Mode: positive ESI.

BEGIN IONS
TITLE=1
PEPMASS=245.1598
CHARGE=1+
56.9643 135
60.0438 153 C2H6NO+
70.0645 878 C4H8N+
71.0485 166 C4H7O+
71.0598 729 C3H7N2+
72.0802 175 C4H10N+
81.0692 144 C6H9+
84.0800 115 C5H10N+
84.9588 160
91.0534 165 C7H7+
93.0693 128 C7H9+
95.0848 128 C7H11+
105.0690 135 C8H9+
112.0746 220 C6H10NO+
114.0903 239 C6H12NO+
115.0857 700 C5H11N2O+
116.0697 648 C5H10NO2+
119.0847 173
133.0995 177
157.0964 357 C7H13N2O2+ loss of C3H8N2O
158.0802 999 C7H12NO3+ loss of C3H9N3
158.1281 129 C7H16N3O+ loss of C3H5NO2
161.1318 121
172.1069 207 C7H14N3O2+ loss of C3H7NO
175.1067 309 C7H15N2O3+ loss of C3H6N2
203.1497 196
214.1172 158 C9H16N3O3+ loss of CH5N
245.1594 744 precursor
END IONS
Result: C10H21N4O3+; most likely C10H20N4O3 as [M+H]+. No structure assigned. Confidence 0.99. Elutes at 227 s.
Possible structures for C10H20N4O3 [M+H]+ (probability): CN=C(NC)NCCCC(NC(C)=O)C(=O)O (in silico), p=0.21; none of these, p=0.79

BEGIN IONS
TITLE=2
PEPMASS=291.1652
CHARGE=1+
60.0439 159 C2H6NO+
69.0442 173 C3H5N2+
84.0801 999 C5H10N+
99.0545 240 C4H7N2O+
101.1066 54 C5H13N2+
117.0650 232 C4H9N2O2+
129.1013 541 C6H13N2O+
130.0853 579 C6H12NO2+
145.0603 71 C5H9N2O3+
147.1119 458 C6H15N2O2+
199.1069 43 C9H15N2O3+ loss of C2H8N2O2
204.9319 44
216.1330 69 C9H18N3O3+ loss of C2H5NO2
234.1436 160 C9H20N3O4+ loss of C2H3NO
273.1545 51 C11H21N4O4+ loss of H2O
291.1649 185 precursor
END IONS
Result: Ion formula C11H23N4O5+; adduct and structure open. Confidence 1.00. Elutes at 227 s.

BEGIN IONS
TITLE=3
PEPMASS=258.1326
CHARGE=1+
55.0175 92 C3H3O+
56.9644 77
69.0692 133 C5H9+
81.0327 226 C5H5O+
84.0437 117 C4H6NO+
84.9588 133
86.0957 298 C5H12N+
96.0434 94 C5H6NO+
97.0276 843 C5H5O2+
104.1061 157 C5H14NO+
110.0594 96 C6H8NO+
110.0703 120
112.0384 723 C5H6NO2+
138.0538 117 C7H8NO2+
140.1058 94 C8H14NO+
143.0567 525
156.0643 149 C7H10NO3+
158.9263 78
164.1059 209 C10H14NO+ loss of C2H6O4
166.1220 81 C10H16NO+ loss of C2H4O4
168.1008 153 C9H14NO2+ loss of C3H6O3
169.0729 83
176.9378 107
182.1175 84
194.1162 77 C11H16NO2+ loss of CH2O2 + H2O
210.1105 173 C11H16NO3+ loss of CH4O2
212.1269 999 C11H18NO3+ loss of CH2O2
258.1324 525 precursor
END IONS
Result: Ion formula C12H20NO5+; adduct and structure open. Confidence 0.99. Elutes at 234 s.

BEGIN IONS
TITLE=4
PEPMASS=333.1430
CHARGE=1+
79.0534 41 C6H7+
81.0690 48 C6H9+
83.0119 108 C4H3O2+
95.0848 52 C7H11+
109.0313 42
121.1007 59 C9H13+
123.1152 44 C9H15+
187.1225 41 C12H15N2+
197.1064 178 C13H13N2+
198.0903 309 C13H12NO+
213.1011 226 C13H13N2O+
225.1374 50 C15H17N2+
226.1207 69 C15H16NO+
237.1000 52 C15H13N2O+ loss of C2H8O4
241.0958 219 C14H13N2O2+ loss of C3H8O3
251.1167 156 C16H15N2O+ loss of CH6O4
253.1323 294 C16H17N2O+ loss of CH4O4
254.1152 91 C16H16NO2+ loss of CH5NO3
255.1115 95 C15H15N2O2+ loss of C2H6O3
264.0877 41
269.1270 461 C16H17N2O2+ loss of CH2O2 + H2O
271.1428 273 C16H19N2O2+ loss of CH2O3
279.1118 142
297.1221 846 C17H17N2O3+ loss of 2 H2O
315.1326 999 C17H19N2O4+ loss of H2O
333.1425 253 precursor
END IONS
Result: C17H21N2O5+; most likely C17H20N2O5 as [M+H]+. No structure assigned. Confidence 0.76. Elutes at 238 s.

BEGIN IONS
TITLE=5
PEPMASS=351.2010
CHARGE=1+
84.0800 533 C5H10N+
120.0800 999 C8H10N+
121.0309 861
129.1014 346 C6H13N2O+
130.0854 528 C6H12NO2+
138.0578 53
147.1120 499 C6H15N2O2+
168.0217 68
177.1014 609 C10H13N2O+
205.0966 45 C11H13N2O2+
294.1801 55
306.0573 144
334.0517 56
351.2027 158 precursor
END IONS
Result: C17H27N4O4+; most likely C17H26N4O4 as [M+H]+. No structure assigned. Confidence 0.97. Elutes at 243 s.
Possible structures for C17H26N4O4 [M+H]+ (probability): glycylphenylalanyllysine, NCCCCC(NC(=O)C(Cc1ccccc1)NC(=O)CN)C(=O)O, p=0.55; none of these, p=0.45

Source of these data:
Source: Homo sapiens
Mass spectrometer: Orbitrap Fusion Lumos
Study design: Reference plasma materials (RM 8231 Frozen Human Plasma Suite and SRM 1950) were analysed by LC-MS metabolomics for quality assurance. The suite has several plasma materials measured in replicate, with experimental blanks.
Run details: group: suite 3 material A; extract: cold ethanol protein precipitation; material: plasma (NIST RM 8231 suite); method: C18 HSS T3, positive mode
Study: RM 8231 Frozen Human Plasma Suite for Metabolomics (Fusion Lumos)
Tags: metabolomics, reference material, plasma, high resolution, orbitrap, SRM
